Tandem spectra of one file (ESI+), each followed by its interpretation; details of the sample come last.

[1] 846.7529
very strong [over 60%]	547.5063 [C36H67O3+], 549.5118, 575.5042 [C37H67O4+], 601.5188 [C39H69O4+]
strong [25 to 60%]	573.5222 [C38H69O3+], 829.7254 [C53H97O6+ (NH3 lost)]
medium [5 to 25%]	603.5479, 811.7144 [C53H95O5+ (H2O + NH3 lost)]
weak [up to 5%]	577.5049
Annotation: Composition C53H100NO6+; not identified further. Class: Glycerolipids. Estimated probability 1.00. Observed at 1626 s.

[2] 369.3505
very strong [over 60%]	369.3517 [C27H45+ (precursor)]
medium [5 to 25%]	109.1011 [C8H13+], 135.1169 [C10H15+], 147.1169 [C11H15+], 149.1325 [C11H17+], 161.1326 [C12H17+], 175.1482 [C13H19+], 215.1795 [C16H23+], 243.2108 [C18H27+], 259.2421 [C19H31+]
weak [up to 5%]	95.0853 [C7H11+], 189.1640 [C14H21+], 257.2265 [C19H29+], 287.2732 [C21H35+ (C6H10 lost)]
Annotation: Composition C27H45+; not identified further. Class: Steroids and steroid derivatives. Estimated probability 1.00. Observed at 1649 s.

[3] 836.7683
very strong [over 60%]	537.4877 [C34H65O4+], 563.5037 [C36H67O4+], 577.5189 [C37H69O4+]
medium [5 to 25%]	95.0853 [C7H11+], 97.1009 [C7H13+], 109.1011 [C8H13+], 123.1167 [C9H15+], 135.1169 [C10H15+], 225.2213 [C15H29O+], 239.2369 [C16H31O+], 265.2525 [C18H33O+], 549.4879 [C35H65O4+], 551.5035 [C35H67O4+], 591.5342 [C38H71O4+]
Annotation: triacylglycerol; TG 49:1; C52H98O6; [M+NH4]+. Observed at 1670 s.

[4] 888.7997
very strong [over 60%]	589.5192 [C38H69O4+], 591.5345 [C38H71O4+], 601.5193 [C39H69O4+]
medium [5 to 25%]	95.0852 [C7H11+], 97.1010 [C7H13+], 109.1010 [C8H13+], 121.1011 [C9H13+], 123.1167 [C9H15+], 135.1169 [C10H15+], 263.2365 [C18H31O+], 265.2523 [C18H33O+], 575.5029 [C37H67O4+], 603.5350 [C39H71O4+], 615.5354 [C40H71O4+]
Annotation: Level 3: TG 53:3 | C56H102O6 | [M+NH4]+. Observed at 1678 s.

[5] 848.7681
very strong [over 60%]	551.5154, 575.5051 [C37H67O4+]
strong [25 to 60%]	549.5115
medium [5 to 25%]	577.5130, 603.5452, 831.7656
Annotation: Composition C53H102NO6+; not identified further. Class: Glycerolipids. Estimated probability 1.00. Observed at 1662 s.

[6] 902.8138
very strong [over 60%]	603.5345 [C39H71O4+]
strong [25 to 60%]	601.5195 [C39H69O4+], 605.5506 [C39H73O4+]
medium [5 to 25%]	95.0852 [C7H11+], 97.1009 [C7H13+], 109.1010 [C8H13+], 121.1011 [C9H13+], 123.1167 [C9H15+], 135.1169 [C10H15+], 265.2525 [C18H33O+]
weak [up to 5%]	149.1324 [C11H17+], 247.2423 [C18H31+], 263.2368 [C18H31O+], 339.2892 [C21H39O3+]
Annotation: Level 3: TG 54:3 | C57H104O6 | [M+NH4]+. Observed at 1688 s.

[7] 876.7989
very strong [over 60%]	577.5187 [C37H69O4+]
strong [25 to 60%]	603.5346 [C39H71O4+]
medium [5 to 25%]	95.0853 [C7H11+], 109.1010 [C8H13+], 121.1012 [C9H13+], 135.1169 [C10H15+], 239.2368 [C16H31O+], 265.2525 [C18H33O+], 575.5045 [C37H67O4+]
weak [up to 5%]	97.1010 [C7H13+], 123.1168 [C9H15+], 149.1326, 247.2423 [C18H31+], 579.5325 [C37H71O4+]
Annotation: Lipid: TG 52:2 (C55H102O6, [M+NH4]+). Observed at 1687 s.

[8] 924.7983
very strong [over 60%]	603.5345 [C39H71O4+]
strong [25 to 60%]	95.0853 [C7H11+], 203.1794 [C15H23+]
medium [5 to 25%]	91.0539 [C7H7+], 105.0697 [C8H9+], 119.0854 [C9H11+], 121.1011 [C9H13+], 133.1011 [C10H13+], 269.2265 [C20H29+], 337.2738 [C21H37O3+], 339.2892 [C21H39O3+], 341.3047 [C21H41O3+], 625.5195 [C41H69O4+], 627.5343 [C41H71O4+]
Annotation: Lipid: TG 56:6 (C59H102O6, [M+NH4]+). Observed at 1655 s.

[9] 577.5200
very strong [over 60%]	577.5182 [C37H69O4+ (precursor)]
strong [25 to 60%]	95.0853 [C7H11+]
medium [5 to 25%]	97.1010 [C7H13+], 109.1011 [C8H13+], 111.1168 [C8H15+], 121.1012 [C9H13+], 123.1168 [C9H15+], 135.1169 [C10H15+], 137.1326 [C10H17+], 149.1326 [C11H17+], 239.2370 [C16H31O+], 247.2424 [C18H31+], 265.2527 [C18H33O+]
weak [up to 5%]	107.0855 [C8H11+]
Annotation: Composition C37H69O4+; not identified further. Class: Glycerolipids. Estimated probability 1.00. Observed at 1660 s.

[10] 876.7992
very strong [over 60%]	577.5188 [C37H69O4+]
strong [25 to 60%]	603.5347 [C39H71O4+]
medium [5 to 25%]	95.0852 [C7H11+], 97.1012 [C7H13+], 109.1010 [C8H13+], 121.1010 [C9H13+], 135.1166 [C10H15+], 265.2525 [C18H33O+]
weak [up to 5%]	111.1164, 123.1167 [C9H15+], 149.1322, 239.2366 [C16H31O+], 247.2418 [C18H31+], 339.2886
Annotation: Level 3: TG 52:2 | C55H102O6 | [M+NH4]+. Observed at 1679 s.

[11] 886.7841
very strong [over 60%]	587.5067, 589.4876, 601.5084, 869.7131
strong [25 to 60%]	599.5046 [C39H67O4+]
medium [5 to 25%]	591.5372, 851.7012
weak [up to 5%]	603.5947, 615.5211
Annotation: Level 3: TG 53:4 | C56H100O6 | [M+NH4]+. Observed at 1644 s.

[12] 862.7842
very strong [over 60%]	563.5040 [C36H67O4+]
strong [25 to 60%]	565.5192 [C36H69O4+], 575.5041 [C37H67O4+], 577.5188 [C37H69O4+], 589.5196 [C38H69O4+], 603.5350 [C39H71O4+]
medium [5 to 25%]	95.0853 [C7H11+], 97.1010 [C7H13+], 109.1011 [C8H13+], 121.1012 [C9H13+], 123.1169 [C9H15+], 135.1171 [C10H15+], 239.2371 [C16H31O+], 265.2528 [C18H33O+]
Annotation: Lipid: TG 51:2 (C54H100O6, [M+NH4]+). Observed at 1674 s.

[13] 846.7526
very strong [over 60%]	551.5032 [C35H67O4+], 573.4877 [C37H65O4+]
strong [25 to 60%]	95.0852 [C7H11+], 547.4715 [C35H63O4+], 549.4875 [C35H65O4+], 575.5038 [C37H67O4+]
medium [5 to 25%]	109.1010 [C8H13+], 121.1011 [C9H13+], 123.1167 [C9H15+], 135.1167 [C10H15+], 239.2367 [C16H31O+], 313.2735 [C19H37O3+], 577.5190 [C37H69O4+], 601.5202 [C39H69O4+]
Annotation: triacylglycerol; TG 50:3; C53H96O6; [M+NH4]+. Observed at 1643 s.

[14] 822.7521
very strong [over 60%]	523.4720 [C33H63O4+], 549.4879 [C35H65O4+]
strong [25 to 60%]	551.5040 [C35H67O4+], 577.5189 [C37H69O4+]
medium [5 to 25%]	95.0853 [C7H11+], 97.1010 [C7H13+], 109.1011 [C8H13+], 121.1011 [C9H13+], 123.1169 [C9H15+], 135.1170 [C10H15+], 211.2060 [C14H27O+], 239.2368 [C16H31O+], 265.2523 [C18H33O+], 313.2737 [C19H37O3+]
Annotation: Level 3: TG 48:1 | C51H96O6 | [M+NH4]+. Only the total of carbons and double bonds is known. Observed at 1665 s.

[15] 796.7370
very strong [over 60%]	523.4718 [C33H63O4+]
strong [25 to 60%]	551.5032 [C35H67O4+]
medium [5 to 25%]	95.0853 [C7H11+], 109.1010 [C8H13+], 123.1168 [C9H15+], 211.2057 [C14H27O+], 239.2370 [C16H31O+], 495.4412 [C31H59O4+], 579.5348 [C37H71O4+]
weak [up to 5%]	97.1010, 111.1168, 137.1325, 313.2731
Annotation: triacylglycerol; TG 46:0; C49H94O6; [M+NH4]+. Observed at 1656 s.

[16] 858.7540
very strong [over 60%]	561.4882 [C36H65O4+], 601.5193 [C39H69O4+]
strong [25 to 60%]	95.0853 [C7H11+], 109.1011 [C8H13+], 121.1012 [C9H13+], 135.1169 [C10H15+], 337.2737 [C21H37O3+], 339.2895 [C21H39O3+], 559.4720 [C36H63O4+], 563.5035 [C36H67O4+], 599.5036 [C39H67O4+]
medium [5 to 25%]	123.1168 [C9H15+], 263.2369 [C18H31O+], 265.2523 [C18H33O+]
Annotation: [M+NH4]+ of TG 51:4, C54H96O6 (rule-based lipid annotation). Observed at 1626 s.

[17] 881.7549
very strong [over 60%]	881.7563 [C55H102NaO6+ (precursor)]
medium [5 to 25%]	577.5191 [C37H69O4+], 599.5012, 603.5353 [C39H71O4+], 625.5172 [C39H70NaO4+]
weak [up to 5%]	95.0854 [C7H11+], 109.1010 [C8H13+], 239.2371 [C16H31O+], 247.2435, 265.2527 [C18H33O+], 575.5046 [C37H67O4+], 579.5340 [C37H71O4+], 597.4863 [C37H66NaO4+], 601.5171
Annotation: Likely formula C55H102O6 ([M+Na]+, ion C55H102NaO6+). Class: Glycerolipids. Estimated probability 0.95. Observed at 1690 s.

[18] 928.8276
very strong [over 60%]	629.5505 [C41H73O4+]
strong [25 to 60%]	601.5193 [C39H69O4+], 603.5344 [C39H71O4+], 631.5659 [C41H75O4+]
medium [5 to 25%]	95.0853 [C7H11+], 97.1009 [C7H13+], 109.1010 [C8H13+], 121.1011 [C9H13+], 123.1168 [C9H15+], 135.1169 [C10H15+], 149.1324 [C11H17+], 263.2368 [C18H31O+], 265.2525 [C18H33O+], 293.2840 [C20H37O+]
Annotation: Level 3: TG 56:4 | C59H106O6 | [M+NH4]+. Observed at 1686 s.

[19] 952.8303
very strong [over 60%]	603.5352 [C39H71O4+], 605.5514 [C39H73O4+], 653.5508 [C43H73O4+]
strong [25 to 60%]	95.0854 [C7H11+], 109.1011 [C8H13+], 121.1012 [C9H13+], 131.0856 [C10H11+], 135.1170 [C10H15+], 265.2527 [C18H33O+], 339.2898 [C21H39O3+], 577.5193 [C37H69O4+], 631.5671 [C41H75O4+], 651.5350 [C43H71O4+], 655.5670 [C43H75O4+]
Annotation: triacylglycerol; TG 58:6; C61H106O6; [M+NH4]+. Observed at 1675 s.

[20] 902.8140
very strong [over 60%]	603.5345 [C39H71O4+]
strong [25 to 60%]	604.5378
medium [5 to 25%]	95.0853 [C7H11+], 97.1010 [C7H13+], 109.1009 [C8H13+], 121.1009 [C9H13+], 135.1165 [C10H15+], 149.1325 [C11H17+], 247.2421 [C18H31+], 265.2523 [C18H33O+]
weak [up to 5%]	111.1168, 123.1169, 266.2540, 339.2931
Annotation: Lipid: TG 54:3 (C57H104O6, [M+NH4]+). Observed at 1680 s.

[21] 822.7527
very strong [over 60%]	523.4722 [C33H63O4+], 549.4880 [C35H65O4+], 577.5192 [C37H69O4+]
medium [5 to 25%]	95.0854 [C7H11+], 97.1010 [C7H13+], 109.1011 [C8H13+], 123.1169 [C9H15+], 135.1171 [C10H15+], 211.2059 [C14H27O+], 239.2371 [C16H31O+], 265.2526 [C18H33O+], 551.5038 [C35H67O4+]
weak [up to 5%]	111.1168 [C8H15+], 137.1325 [C10H17+]
Annotation: Level 3: TG 48:1 | C51H96O6 | [M+NH4]+. Observed at 1654 s.

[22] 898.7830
very strong [over 60%]	599.5032 [C39H67O4+], 601.5192 [C39H69O4+]
medium [5 to 25%]	95.0853 [C7H11+], 109.1010 [C8H13+], 121.1011 [C9H13+], 123.1168 [C9H15+], 135.1169 [C10H15+], 149.1325 [C11H17+], 263.2370 [C18H31O+], 265.2525 [C18H33O+], 603.5348 [C39H71O4+]
weak [up to 5%]	93.0696 [C7H9+], 245.2264 [C18H29+], 337.2736 [C21H37O3+]
Annotation: Level 3: TG 54:5 | C57H100O6 | [M+NH4]+. Observed at 1634 s.

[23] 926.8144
very strong [over 60%]	577.5187 [C37H69O4+], 603.5346 [C39H71O4+], 627.5343 [C41H71O4+], 653.5500 [C43H73O4+]
strong [25 to 60%]	95.0853 [C7H11+], 109.1010 [C8H13+], 121.1011 [C9H13+], 135.1168 [C10H15+], 265.2524 [C18H33O+], 625.5193 [C41H69O4+], 629.5509 [C41H73O4+]
medium [5 to 25%]	93.0695 [C7H9+], 315.2677 [C22H35O+], 339.2892 [C21H39O3+]
Annotation: [M+NH4]+ of TG 56:5, C59H104O6 (rule-based lipid annotation). Observed at 1669 s.

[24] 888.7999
very strong [over 60%]	589.5195 [C38H69O4+]
strong [25 to 60%]	591.5349 [C38H71O4+], 601.5195 [C39H69O4+], 603.5347 [C39H71O4+]
medium [5 to 25%]	95.0853 [C7H11+], 97.1010 [C7H13+], 109.1010 [C8H13+], 111.1168 [C8H15+], 121.1012 [C9H13+], 123.1168 [C9H15+], 135.1169 [C10H15+], 149.1326 [C11H17+], 263.2371 [C18H31O+], 265.2525 [C18H33O+]
Annotation: [M+NH4]+ of TG 53:3, C56H102O6 (rule-based lipid annotation). Observed at 1668 s.

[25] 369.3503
very strong [over 60%]	369.3517 [C27H45+ (precursor)]
medium [5 to 25%]	109.1010 [C8H13+], 135.1169 [C10H15+], 147.1168 [C11H15+], 149.1326 [C11H17+], 161.1325 [C12H17+], 175.1481 [C13H19+], 243.2108 [C18H27+], 259.2422 [C19H31+]
weak [up to 5%]	95.0853 [C7H11+], 189.1639 [C14H21+], 215.1794 [C16H23+], 233.2265 [C17H29+], 257.2263 [C19H29+]
Annotation: Composition C27H45+; not identified further. Class: Steroids and steroid derivatives. Estimated probability 1.00. Observed at 1679 s.

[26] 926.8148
very strong [over 60%]	605.5508 [C39H73O4+]
strong [25 to 60%]	203.1793 [C15H23+], 339.2892 [C21H39O3+], 341.3049 [C21H41O3+]
medium [5 to 25%]	91.0539 [C7H7+], 95.0853 [C7H11+], 105.0697 [C8H9+], 109.1010 [C8H13+], 119.0854 [C9H11+], 121.1011 [C9H13+], 133.1012 [C10H13+], 269.2264 [C20H29+], 625.5189 [C41H69O4+], 627.5345 [C41H71O4+]
Annotation: triacylglycerol; TG 56:5; C59H104O6; [M+NH4]+. Only the total of carbons and double bonds is known. Observed at 1677 s.

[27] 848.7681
very strong [over 60%]	575.5037 [C37H67O4+]
strong [25 to 60%]	549.4879 [C35H65O4+], 551.5034 [C35H67O4+]
medium [5 to 25%]	95.0853 [C7H11+], 109.1010 [C8H13+], 123.1168 [C9H15+], 239.2369 [C16H31O+], 263.2370 [C18H31O+], 577.5181 [C37H69O4+], 603.5356 [C39H71O4+]
weak [up to 5%]	97.1010 [C7H13+], 135.1169 [C10H15+], 265.2527 [C18H33O+], 313.2737 [C19H37O3+]
Annotation: triacylglycerol; TG 50:2; C53H98O6; [M+NH4]+. Observed at 1661 s.

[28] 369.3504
very strong [over 60%]	369.3515 [C27H45+ (precursor)]
medium [5 to 25%]	109.1010 [C8H13+], 135.1168 [C10H15+], 147.1168 [C11H15+], 149.1324 [C11H17+], 161.1324 [C12H17+], 175.1481 [C13H19+], 215.1793 [C16H23+], 243.2107 [C18H27+], 259.2418 [C19H31+]
weak [up to 5%]	95.0852 [C7H11+], 189.1639 [C14H21+], 233.2264 [C17H29+], 257.2263 [C19H29+]
Annotation: Composition C27H45+; not identified further. Class: Steroids and steroid derivatives. Estimated probability 1.00. Observed at 1670 s.

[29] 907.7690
very strong [over 60%]	907.7717 [C57H104NaO6+ (precursor)]
medium [5 to 25%]	603.5347 [C39H71O4+], 623.5014 [C39H68NaO4+], 625.5166
weak [up to 5%]	95.0852 [C7H11+], 97.1008, 109.1009 [C8H13+], 123.1169, 135.1168, 265.2523 [C18H33O+], 601.5196 [C39H69O4+], 605.5509 [C39H73O4+], 627.5322, 651.5360
Annotation: Likely formula C57H104O6 ([M+Na]+, ion C57H104NaO6+). Class: Glycerolipids. Estimated probability 0.97. Observed at 1688 s.

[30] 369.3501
very strong [over 60%]	369.3514 [C27H45+ (precursor)]
medium [5 to 25%]	95.0852 [C7H11+], 109.1010 [C8H13+], 135.1167 [C10H15+], 147.1167 [C11H15+], 149.1324 [C11H17+], 161.1324 [C12H17+], 175.1481 [C13H19+], 189.1638 [C14H21+], 203.1794 [C15H23+], 215.1793 [C16H23+], 243.2104 [C18H27+], 259.2420 [C19H31+], 287.2731 [C21H35+ (C6H10 lost)]
Annotation: Composition C27H45+; not identified further. Class: Steroids and steroid derivatives. Estimated probability 1.00. Observed at 1688 s.

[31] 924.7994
very strong [over 60%]	577.5191 [C37H69O4+], 603.5349 [C39H71O4+], 625.5192 [C41H69O4+], 651.5350 [C43H71O4+]
strong [25 to 60%]	95.0853 [C7H11+], 109.1011 [C8H13+], 121.1012 [C9H13+], 131.0855 [C10H11+], 135.1169 [C10H15+], 265.2527 [C18H33O+], 339.2895 [C21H39O3+], 575.5038 [C37H67O4+], 601.5202 [C39H69O4+], 627.5352 [C41H71O4+]
Annotation: [M+NH4]+ of TG 56:6, C59H102O6 (rule-based lipid annotation). Observed at 1647 s.

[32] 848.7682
very strong [over 60%]	575.5037 [C37H67O4+]
strong [25 to 60%]	549.4877 [C35H65O4+], 551.5034 [C35H67O4+], 577.5187 [C37H69O4+]
medium [5 to 25%]	95.0853 [C7H11+], 97.1009 [C7H13+], 109.1010 [C8H13+], 121.1012 [C9H13+], 123.1168 [C9H15+], 239.2367 [C16H31O+], 263.2362 [C18H31O+], 265.2526 [C18H33O+], 313.2734 [C19H37O3+], 603.5335 [C39H71O4+]
Annotation: [M+NH4]+ of TG 50:2, C53H98O6 (rule-based lipid annotation). Observed at 1671 s.

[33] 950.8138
very strong [over 60%]	651.5349 [C43H71O4+]
strong [25 to 60%]	95.0853 [C7H11+], 109.1011 [C8H13+], 121.1012 [C9H13+], 135.1169 [C10H15+], 265.2528 [C18H33O+], 601.5197 [C39H69O4+], 603.5352 [C39H71O4+], 653.5507 [C43H73O4+]
medium [5 to 25%]	91.0540 [C7H7+], 119.0856 [C9H11+], 131.0856 [C10H11+], 133.1013 [C10H13+], 575.5049
Annotation: Composition C61H108NO6+; not identified further. Class: Glycerolipids. Estimated probability 1.00. Observed at 1648 s.

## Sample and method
Source: Homo sapiens
Acquired on: LTQ Velos ETD
Study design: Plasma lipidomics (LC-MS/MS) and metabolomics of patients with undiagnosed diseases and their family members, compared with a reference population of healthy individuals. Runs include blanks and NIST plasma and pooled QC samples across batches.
Method: LC-MS/MS lipidomics, positive mode
Clinical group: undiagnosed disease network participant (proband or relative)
Material: blood plasma
Study: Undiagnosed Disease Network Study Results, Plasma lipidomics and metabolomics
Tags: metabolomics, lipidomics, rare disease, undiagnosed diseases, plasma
